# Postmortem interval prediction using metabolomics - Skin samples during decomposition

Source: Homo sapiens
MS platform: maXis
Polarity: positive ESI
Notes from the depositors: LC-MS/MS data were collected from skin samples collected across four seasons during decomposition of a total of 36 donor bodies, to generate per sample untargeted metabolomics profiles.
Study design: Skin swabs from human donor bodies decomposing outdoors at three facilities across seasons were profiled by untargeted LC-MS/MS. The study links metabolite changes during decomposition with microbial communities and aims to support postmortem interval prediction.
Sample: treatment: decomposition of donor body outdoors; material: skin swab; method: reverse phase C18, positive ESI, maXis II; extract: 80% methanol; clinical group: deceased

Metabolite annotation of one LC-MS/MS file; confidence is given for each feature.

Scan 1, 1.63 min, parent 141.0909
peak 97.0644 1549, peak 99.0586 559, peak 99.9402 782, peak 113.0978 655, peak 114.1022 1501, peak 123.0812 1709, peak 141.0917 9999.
Ion formula C8H13O2+; adduct and structure open. Estimated probability 0.91.
Annotated peaks: 141.0917 C8H13O2+ (precursor); 123.0812 C8H11O+; 113.0978 C7H13O+; 97.0644 C6H9O+
Chance of each structure for C8H12O2 [M+H]+: Dimedone, CC1(C)CC(=O)CC(=O)C1, p=0.16; 8-methyl-1,4-dioxaspiro[4.4]non-8-ene, CC1=CC2(CC1)OCCO2, p=0.05; 3,5-dimethyl-4-oxohex-5-enal, C=C(C)C(=O)C(C)CC=O, p=0.03; not listed, p=0.76

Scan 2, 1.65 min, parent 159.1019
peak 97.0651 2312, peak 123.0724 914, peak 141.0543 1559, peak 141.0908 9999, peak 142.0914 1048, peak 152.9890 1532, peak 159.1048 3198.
Ion C8H15O3+, likely [M+H]+ of C8H14O3; structure open. Estimated probability 0.95.
Annotated peaks: 141.0908 C8H13O2+; 97.0651 C6H9O+

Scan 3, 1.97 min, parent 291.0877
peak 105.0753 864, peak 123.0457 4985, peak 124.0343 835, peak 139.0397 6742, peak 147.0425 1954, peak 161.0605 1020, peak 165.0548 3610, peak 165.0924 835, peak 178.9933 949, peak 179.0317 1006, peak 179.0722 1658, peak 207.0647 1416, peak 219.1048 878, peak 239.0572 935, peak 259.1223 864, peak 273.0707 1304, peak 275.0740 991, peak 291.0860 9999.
Ion formula C15H15O6+; adduct and structure open. Likely class: Flavonoids. Estimated probability 0.97.
Annotated peaks: 291.0860 C15H15O6+ (precursor); 239.0572 C11H11O6+; 207.0647 C11H11O4+; 179.0722 C10H11O3+; 165.0548 C9H9O3+; 161.0605 C10H9O2+; 147.0425 C9H7O2+; 139.0397 C7H7O3+; 123.0457 C7H7O2+
Chance of each structure for C15H14O6 [M+H]+: epicatechin, Oc1cc(O)c2c(c1)OC(c1ccc(O)c(O)c1)C(O)C2, p=0.24; 2-(2,3-dihydroxyphenyl)-3,4-dihydro-2H-chromene-3,5,7-triol, Oc1cc(O)c2c(c1)OC(c1cccc(O)c1O)C(O)C2, p=0.07; not listed, p=0.69

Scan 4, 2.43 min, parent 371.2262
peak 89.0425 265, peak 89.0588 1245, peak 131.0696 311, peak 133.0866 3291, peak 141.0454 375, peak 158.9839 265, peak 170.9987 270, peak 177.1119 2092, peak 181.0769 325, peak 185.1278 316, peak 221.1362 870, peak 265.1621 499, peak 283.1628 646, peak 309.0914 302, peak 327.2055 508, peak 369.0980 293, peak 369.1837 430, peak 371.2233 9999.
Ion formula C16H35O9+; adduct and structure open. Estimated probability 0.95.
Annotated peaks: 265.1621 C12H25O6+; 221.1362 C10H21O5+; 177.1119 C8H17O4+; 133.0866 C6H13O3+; 131.0696 C6H11O3+; 89.0588 C4H9O2+

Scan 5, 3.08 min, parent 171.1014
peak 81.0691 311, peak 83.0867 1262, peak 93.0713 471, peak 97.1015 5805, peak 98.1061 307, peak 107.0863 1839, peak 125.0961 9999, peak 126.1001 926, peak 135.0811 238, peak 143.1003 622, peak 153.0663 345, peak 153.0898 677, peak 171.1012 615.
Ion formula C9H15O3+; adduct and structure open. Estimated probability 0.98.
Annotated peaks: 171.1012 C9H15O3+ (precursor); 153.0898 C9H13O2+; 125.0961 C8H13O+; 107.0863 C8H11+; 97.1015 C7H13+; 93.0713 C7H9+; 83.0867 C6H11+

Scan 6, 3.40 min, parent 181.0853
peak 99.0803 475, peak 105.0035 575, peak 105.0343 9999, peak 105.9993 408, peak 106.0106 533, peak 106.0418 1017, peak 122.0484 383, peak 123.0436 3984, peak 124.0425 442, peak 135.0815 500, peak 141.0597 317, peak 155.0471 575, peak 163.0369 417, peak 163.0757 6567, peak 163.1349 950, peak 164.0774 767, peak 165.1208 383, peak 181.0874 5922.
Ion C10H13O3+, likely [M+H]+ of C10H12O3; structure open. Estimated probability 0.95.
Annotated peaks: 181.0874 C10H13O3+ (precursor); 163.0757 C10H11O2+; 135.0815 C9H11O+; 123.0436 C7H7O2+; 105.0343 C7H5O+; 99.0803 C6H11O+
Chance of each structure for C10H12O3 [M+H]+: 2-hydroxypropyl benzoate, CC(O)COC(=O)c1ccccc1, p=0.11; 3-hydroxypropyl benzoate, O=C(OCCCO)c1ccccc1, p=0.07; not listed, p=0.82

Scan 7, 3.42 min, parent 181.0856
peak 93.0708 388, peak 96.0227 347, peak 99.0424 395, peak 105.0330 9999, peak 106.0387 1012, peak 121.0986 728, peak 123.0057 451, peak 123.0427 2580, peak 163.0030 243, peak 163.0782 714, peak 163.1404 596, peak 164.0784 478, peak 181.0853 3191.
Ion C10H13O3+, likely [M+H]+ of C10H12O3; structure open. Likely class: Benzene and substituted derivatives. Estimated probability 0.97.
Annotated peaks: 181.0853 C10H13O3+ (precursor); 123.0427 C7H7O2+; 105.0330 C7H5O+
Chance of each structure for C10H12O3 [M+H]+: 3-hydroxypropyl benzoate, O=C(OCCCO)c1ccccc1, p=0.42; 2-hydroxypropyl benzoate, CC(O)COC(=O)c1ccccc1, p=0.12; 2-phenyl-1,3-dioxan-2-ol, OC1(c2ccccc2)OCCCO1, p=0.05; not listed, p=0.41

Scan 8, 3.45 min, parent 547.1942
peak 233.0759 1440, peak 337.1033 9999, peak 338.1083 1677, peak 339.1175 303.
No annotation.

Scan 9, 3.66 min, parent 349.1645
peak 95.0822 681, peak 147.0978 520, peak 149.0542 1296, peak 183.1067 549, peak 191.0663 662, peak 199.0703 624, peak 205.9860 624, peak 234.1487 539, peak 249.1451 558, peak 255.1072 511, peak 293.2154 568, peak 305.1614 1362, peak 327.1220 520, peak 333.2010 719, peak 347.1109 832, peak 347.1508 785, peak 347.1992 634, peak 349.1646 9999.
Unassigned.

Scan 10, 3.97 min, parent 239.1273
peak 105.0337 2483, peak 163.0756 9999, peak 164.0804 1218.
Ion C13H19O4+, likely [M+H]+ of C13H18O4; structure open. Likely class: Benzene and substituted derivatives. Estimated probability 1.00.
Annotated peaks: 163.0756 C10H11O2+; 105.0337 C7H5O+
Chance of each structure for C13H18O4 [M+H]+: 1-(2-hydroxypropoxy)propan-2-yl benzoate, CC(O)COCC(C)OC(=O)c1ccccc1, p=0.30; 3-(3-hydroxypropoxy)propyl benzoate, O=C(OCCCOCCCO)c1ccccc1, p=0.12; 2-(2-hydroxypropoxy)propyl benzoate, CC(O)COC(C)COC(=O)c1ccccc1, p=0.06; 1-(1-hydroxypropan-2-yloxy)propan-2-yl benzoate, CC(CO)OCC(C)OC(=O)c1ccccc1, p=0.06; 2-(1-hydroxypropan-2-yloxy)propyl benzoate, CC(CO)OC(C)COC(=O)c1ccccc1, p=0.03; not listed, p=0.43

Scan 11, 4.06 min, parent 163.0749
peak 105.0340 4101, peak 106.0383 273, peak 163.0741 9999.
Ion formula C10H11O2+; adduct and structure open. Estimated probability 1.00.
Annotated peaks: 163.0741 C10H11O2+ (precursor); 105.0340 C7H5O+
Chance of each structure: Allyl benzoate, C=CCOC(=O)c1ccccc1 as [M+H]+, p=0.38; Benzoylacetone, CC(=O)CC(=O)c1ccccc1 as [M+H]+, p=0.11; 3-hydroxypropyl benzoate, O=C(OCCCO)c1ccccc1 as [M+H-H2O]+, p=0.06; not listed, p=0.45

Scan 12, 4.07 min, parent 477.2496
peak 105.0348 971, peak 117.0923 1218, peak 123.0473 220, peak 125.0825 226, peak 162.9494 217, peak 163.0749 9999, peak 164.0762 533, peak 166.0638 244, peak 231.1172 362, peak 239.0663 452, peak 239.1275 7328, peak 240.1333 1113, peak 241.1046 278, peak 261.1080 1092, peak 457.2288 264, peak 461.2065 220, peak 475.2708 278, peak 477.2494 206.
Ion formula C26H37O8+; adduct and structure open. Likely class: Benzene and substituted derivatives. Estimated probability 0.99.
Annotated peaks: 477.2494 C26H37O8+ (precursor); 239.1275 C13H19O4+; 163.0749 C10H11O2+; 117.0923 C6H13O2+; 105.0348 C7H5O+

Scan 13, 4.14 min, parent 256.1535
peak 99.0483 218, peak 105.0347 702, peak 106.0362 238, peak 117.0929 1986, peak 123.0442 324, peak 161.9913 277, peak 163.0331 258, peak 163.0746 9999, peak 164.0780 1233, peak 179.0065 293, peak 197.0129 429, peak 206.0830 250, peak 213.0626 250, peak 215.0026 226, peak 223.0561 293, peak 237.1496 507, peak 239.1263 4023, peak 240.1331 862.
Ion C13H22NO4+, likely [M+NH4]+ of C13H18O4; structure open. Likely class: Benzene and substituted derivatives. Estimated probability 0.96.
Annotated peaks: 239.1263 C13H19O4+; 163.0746 C10H11O2+; 117.0929 C6H13O2+; 105.0347 C7H5O+

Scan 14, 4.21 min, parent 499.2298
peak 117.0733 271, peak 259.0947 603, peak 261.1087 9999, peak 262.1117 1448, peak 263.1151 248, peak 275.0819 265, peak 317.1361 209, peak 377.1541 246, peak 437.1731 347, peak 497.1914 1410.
Ion formula C26H36NaO8+; adduct and structure open. Estimated probability 0.94.
Annotated peaks: 261.1087 C13H18NaO4+

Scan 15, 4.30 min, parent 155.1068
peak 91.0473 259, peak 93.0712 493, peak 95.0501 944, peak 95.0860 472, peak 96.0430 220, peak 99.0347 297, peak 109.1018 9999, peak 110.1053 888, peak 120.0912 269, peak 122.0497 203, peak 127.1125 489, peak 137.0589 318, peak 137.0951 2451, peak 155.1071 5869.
Ion C9H15O2+, likely [M+H]+ of C9H14O2; structure open. Estimated probability 0.96.
Annotated peaks: 155.1071 C9H15O2+ (precursor); 137.0951 C9H13O+; 127.1125 C8H15O+; 109.1018 C8H13+; 95.0860 C7H11+; 95.0501 C6H7O+; 93.0712 C7H9+
Chance of each structure for C9H14O2 [M+H]+: 2-nonen-4-olide, CCCCCC1C=CC(=O)O1, p=0.43; 2-butan-2-yl-2,3-dihydropyran-6-one, CCC(C)C1CC=CC(=O)O1, p=0.05; 2-butyl-3-methyl-2H-furan-5-one, CCCCC1OC(=O)C=C1C, p=0.03; not listed, p=0.49

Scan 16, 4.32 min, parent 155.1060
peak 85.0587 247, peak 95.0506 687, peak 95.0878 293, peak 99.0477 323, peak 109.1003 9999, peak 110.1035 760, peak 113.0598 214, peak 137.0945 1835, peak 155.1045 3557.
Ion C9H15O2+, likely [M+H]+ of C9H14O2; structure open. Estimated probability 0.97.
Annotated peaks: 137.0945 C9H13O+; 109.1003 C8H13+; 95.0506 C6H7O+
Chance of each structure for C9H14O2 [M+H]+: 2-nonen-4-olide, CCCCCC1C=CC(=O)O1, p=0.43; 2-butan-2-yl-2,3-dihydropyran-6-one, CCC(C)C1CC=CC(=O)O1, p=0.05; 2-butyl-3-methyl-2H-furan-5-one, CCCCC1OC(=O)C=C1C, p=0.03; not listed, p=0.49

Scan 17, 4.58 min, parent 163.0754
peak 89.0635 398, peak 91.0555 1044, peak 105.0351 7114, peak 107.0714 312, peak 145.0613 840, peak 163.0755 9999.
Best ion formula, uncertain: C10H11O2+. May be an in-source fragment. Estimated probability 0.77.
Annotated peaks: 163.0755 C10H11O2+ (precursor); 105.0351 C7H5O+; 91.0555 C7H7+

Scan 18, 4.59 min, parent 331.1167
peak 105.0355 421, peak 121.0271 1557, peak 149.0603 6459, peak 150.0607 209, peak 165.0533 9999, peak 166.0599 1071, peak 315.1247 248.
Ion C18H19O6+, likely [M+H]+ of C18H18O6; structure open. Likely class: Benzene and substituted derivatives. Estimated probability 0.95.
Annotated peaks: 165.0533 C9H9O3+; 149.0603 C9H9O2+; 121.0271 C7H5O2+
Chance of each structure for C18H18O6 [M+H]+: O=C(OCCOCCOC(=O)c1ccc(O)cc1)c1ccccc1 (in silico), p=0.15; O=C(OCCOCCOC(=O)c1ccccc1O)c1ccccc1 (in silico), p=0.03; not listed, p=0.82

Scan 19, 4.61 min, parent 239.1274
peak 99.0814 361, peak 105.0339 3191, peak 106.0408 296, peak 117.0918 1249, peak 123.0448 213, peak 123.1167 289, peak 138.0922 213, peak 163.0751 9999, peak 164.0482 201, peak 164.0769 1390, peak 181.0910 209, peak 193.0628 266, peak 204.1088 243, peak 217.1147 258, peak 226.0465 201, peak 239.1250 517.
Ion C13H19O4+, likely [M+H]+ of C13H18O4; structure open. Likely class: Benzene and substituted derivatives. Estimated probability 0.98.
Annotated peaks: 163.0751 C10H11O2+; 117.0918 C6H13O2+; 105.0339 C7H5O+
Chance of each structure for C13H18O4 [M+H]+: 1-(2-hydroxypropoxy)propan-2-yl benzoate, CC(O)COCC(C)OC(=O)c1ccccc1, p=0.30; 3-(3-hydroxypropoxy)propyl benzoate, O=C(OCCCOCCCO)c1ccccc1, p=0.12; 2-(2-hydroxypropoxy)propyl benzoate, CC(O)COC(C)COC(=O)c1ccccc1, p=0.06; 1-(1-hydroxypropan-2-yloxy)propan-2-yl benzoate, CC(CO)OCC(C)OC(=O)c1ccccc1, p=0.06; 2-(1-hydroxypropan-2-yloxy)propyl benzoate, CC(CO)OC(C)COC(=O)c1ccccc1, p=0.03; not listed, p=0.43

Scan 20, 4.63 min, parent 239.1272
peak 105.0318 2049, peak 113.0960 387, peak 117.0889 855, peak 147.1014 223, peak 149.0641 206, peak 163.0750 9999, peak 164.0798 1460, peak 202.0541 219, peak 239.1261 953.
Ion C13H19O4+, likely [M+H]+ of C13H18O4; structure open. Likely class: Benzene and substituted derivatives. Estimated probability 0.99.
Annotated peaks: 239.1261 C13H19O4+ (precursor); 163.0750 C10H11O2+; 105.0318 C7H5O+
Chance of each structure for C13H18O4 [M+H]+: 1-(2-hydroxypropoxy)propan-2-yl benzoate, CC(O)COCC(C)OC(=O)c1ccccc1, p=0.30; 3-(3-hydroxypropoxy)propyl benzoate, O=C(OCCCOCCCO)c1ccccc1, p=0.12; 2-(2-hydroxypropoxy)propyl benzoate, CC(O)COC(C)COC(=O)c1ccccc1, p=0.06; 1-(1-hydroxypropan-2-yloxy)propan-2-yl benzoate, CC(CO)OCC(C)OC(=O)c1ccccc1, p=0.06; 2-(1-hydroxypropan-2-yloxy)propyl benzoate, CC(CO)OC(C)COC(=O)c1ccccc1, p=0.03; not listed, p=0.43

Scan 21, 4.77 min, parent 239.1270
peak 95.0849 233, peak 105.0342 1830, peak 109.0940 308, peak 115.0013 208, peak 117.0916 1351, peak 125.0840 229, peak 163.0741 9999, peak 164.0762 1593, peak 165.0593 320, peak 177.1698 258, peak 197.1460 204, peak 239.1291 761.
Ion C13H19O4+, likely [M+H]+ of C13H18O4; structure open. Likely class: Benzene and substituted derivatives. Estimated probability 0.98.
Annotated peaks: 239.1291 C13H19O4+ (precursor); 163.0741 C10H11O2+; 117.0916 C6H13O2+; 105.0342 C7H5O+
Chance of each structure for C13H18O4 [M+H]+: 1-(2-hydroxypropoxy)propan-2-yl benzoate, CC(O)COCC(C)OC(=O)c1ccccc1, p=0.30; 3-(3-hydroxypropoxy)propyl benzoate, O=C(OCCCOCCCO)c1ccccc1, p=0.12; 2-(2-hydroxypropoxy)propyl benzoate, CC(O)COC(C)COC(=O)c1ccccc1, p=0.06; 1-(1-hydroxypropan-2-yloxy)propan-2-yl benzoate, CC(CO)OCC(C)OC(=O)c1ccccc1, p=0.06; 2-(1-hydroxypropan-2-yloxy)propyl benzoate, CC(CO)OC(C)COC(=O)c1ccccc1, p=0.03; not listed, p=0.43

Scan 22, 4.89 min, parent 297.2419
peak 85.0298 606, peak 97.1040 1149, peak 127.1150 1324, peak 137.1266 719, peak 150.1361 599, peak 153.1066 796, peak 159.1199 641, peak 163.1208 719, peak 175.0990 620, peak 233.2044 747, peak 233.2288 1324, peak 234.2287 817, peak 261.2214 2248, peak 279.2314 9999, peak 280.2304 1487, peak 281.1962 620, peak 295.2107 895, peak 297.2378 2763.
Ion formula C18H33O3+; adduct and structure open. Estimated probability 0.99.
Annotated peaks: 279.2314 C18H31O2+; 261.2214 C18H29O+; 233.2288 C17H29+; 85.0298 C4H5O2+

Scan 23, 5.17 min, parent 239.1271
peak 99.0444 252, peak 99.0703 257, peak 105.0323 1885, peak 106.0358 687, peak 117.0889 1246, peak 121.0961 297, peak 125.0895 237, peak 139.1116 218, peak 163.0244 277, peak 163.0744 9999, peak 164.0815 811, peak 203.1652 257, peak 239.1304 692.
Ion C13H19O4+, likely [M+H]+ of C13H18O4; structure open. Likely class: Benzene and substituted derivatives. Estimated probability 0.98.
Annotated peaks: 239.1304 C13H19O4+ (precursor); 163.0744 C10H11O2+; 105.0323 C7H5O+
Chance of each structure for C13H18O4 [M+H]+: 1-(2-hydroxypropoxy)propan-2-yl benzoate, CC(O)COCC(C)OC(=O)c1ccccc1, p=0.30; 3-(3-hydroxypropoxy)propyl benzoate, O=C(OCCCOCCCO)c1ccccc1, p=0.12; 2-(2-hydroxypropoxy)propyl benzoate, CC(O)COC(C)COC(=O)c1ccccc1, p=0.06; 1-(1-hydroxypropan-2-yloxy)propan-2-yl benzoate, CC(CO)OCC(C)OC(=O)c1ccccc1, p=0.06; 2-(1-hydroxypropan-2-yloxy)propyl benzoate, CC(CO)OC(C)COC(=O)c1ccccc1, p=0.03; not listed, p=0.43

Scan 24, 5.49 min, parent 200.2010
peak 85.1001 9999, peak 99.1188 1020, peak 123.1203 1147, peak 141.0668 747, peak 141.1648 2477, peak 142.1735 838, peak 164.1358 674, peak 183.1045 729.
Ion formula C12H26NO+; adduct and structure open. Estimated probability 0.99.
Annotated peaks: 141.1648 C10H21+; 85.1001 C6H13+

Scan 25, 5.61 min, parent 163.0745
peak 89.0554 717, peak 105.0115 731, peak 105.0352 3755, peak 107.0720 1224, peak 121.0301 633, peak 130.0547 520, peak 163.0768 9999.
Ion formula C10H11O2+; adduct and structure open. Estimated probability 0.99.
Annotated peaks: 163.0768 C10H11O2+ (precursor); 121.0301 C7H5O2+; 105.0352 C7H5O+
Chance of each structure: Benzoylacetone, CC(=O)CC(=O)c1ccccc1 as [M+H]+, p=0.23; Allyl benzoate, C=CCOC(=O)c1ccccc1 as [M+H]+, p=0.10; 3-hydroxypropyl benzoate, O=C(OCCCO)c1ccccc1 as [M+H-H2O]+, p=0.09; not listed, p=0.58

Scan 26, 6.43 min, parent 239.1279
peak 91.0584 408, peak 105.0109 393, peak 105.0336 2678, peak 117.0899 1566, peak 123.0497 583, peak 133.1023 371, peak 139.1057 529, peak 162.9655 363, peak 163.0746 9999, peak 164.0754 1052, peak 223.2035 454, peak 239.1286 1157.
Ion C13H19O4+, likely [M+H]+ of C13H18O4; structure open. Likely class: Benzene and substituted derivatives. Estimated probability 0.97.
Annotated peaks: 239.1286 C13H19O4+ (precursor); 163.0746 C10H11O2+; 117.0899 C6H13O2+; 105.0336 C7H5O+
Chance of each structure for C13H18O4 [M+H]+: 1-(2-hydroxypropoxy)propan-2-yl benzoate, CC(O)COCC(C)OC(=O)c1ccccc1, p=0.30; 3-(3-hydroxypropoxy)propyl benzoate, O=C(OCCCOCCCO)c1ccccc1, p=0.12; 2-(2-hydroxypropoxy)propyl benzoate, CC(O)COC(C)COC(=O)c1ccccc1, p=0.06; 1-(1-hydroxypropan-2-yloxy)propan-2-yl benzoate, CC(CO)OCC(C)OC(=O)c1ccccc1, p=0.06; 2-(1-hydroxypropan-2-yloxy)propyl benzoate, CC(CO)OC(C)COC(=O)c1ccccc1, p=0.03; not listed, p=0.43

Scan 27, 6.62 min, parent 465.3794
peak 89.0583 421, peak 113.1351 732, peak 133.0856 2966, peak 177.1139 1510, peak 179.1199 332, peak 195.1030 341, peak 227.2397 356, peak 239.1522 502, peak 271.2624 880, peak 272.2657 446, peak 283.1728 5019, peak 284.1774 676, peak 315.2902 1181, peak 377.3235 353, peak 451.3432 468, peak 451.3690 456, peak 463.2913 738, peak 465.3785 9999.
Ion C25H53O7+, likely [M+H]+ of C25H52O7; structure open. Estimated probability 0.93.
Annotated peaks: 465.3785 C25H53O7+ (precursor); 377.3235 C21H45O5+; 315.2902 C19H39O3+; 283.1728 C12H27O7+; 271.2624 C17H35O2+; 195.1030 C11H15O3+
Chance of each structure for C25H52O7 [M+H]+: CCCCCCCCCCCCCOCCOCCOCCOCCOCCOCCO, p=0.34; CC(C)CCCCCCCCCCOCCOCCOCCOCCOCCOCCO, p=0.13; not listed, p=0.53

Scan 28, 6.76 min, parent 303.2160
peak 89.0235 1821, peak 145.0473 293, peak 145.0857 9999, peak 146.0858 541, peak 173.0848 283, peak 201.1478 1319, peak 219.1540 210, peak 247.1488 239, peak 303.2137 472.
Ion C16H31O5+, likely [M+H]+ of C16H30O5; structure open. Likely class: Fatty Acyls. Estimated probability 0.99.
Annotated peaks: 303.2137 C16H31O5+ (precursor); 201.1478 C11H21O3+; 145.0857 C7H13O3+; 89.0235 C3H5O3+
Chance of each structure for C16H30O5 [M+H]+: dibutyl 2-butoxybutanedioate, CCCCOC(=O)CC(OCCCC)C(=O)OCCCC, p=0.50; bis(2-methylpropyl) 2-(2-methylpropoxy)butanedioate, CC(C)COC(=O)CC(OCC(C)C)C(=O)OCC(C)C, p=0.15; not listed, p=0.35

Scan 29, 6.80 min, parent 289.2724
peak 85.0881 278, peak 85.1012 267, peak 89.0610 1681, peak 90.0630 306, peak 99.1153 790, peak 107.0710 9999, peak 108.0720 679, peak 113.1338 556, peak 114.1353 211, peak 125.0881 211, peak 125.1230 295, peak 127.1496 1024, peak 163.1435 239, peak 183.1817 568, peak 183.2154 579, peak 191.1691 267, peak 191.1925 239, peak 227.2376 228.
Ion C17H37O3+, likely [M+H]+ of C17H36O3; structure open. Estimated probability 0.97.
Annotated peaks: 127.1496 C9H19+; 113.1338 C8H17+; 107.0710 C4H11O3+; 99.1153 C7H15+
Chance of each structure for C17H36O3 [M+H]+: 2-(2-tridecoxyethoxy)ethanol, CCCCCCCCCCCCCOCCOCCO, p=0.39; 2-[2-(11-methyldodecoxy)ethoxy]ethanol, CC(C)CCCCCCCCCCOCCOCCO, p=0.04; not listed, p=0.57
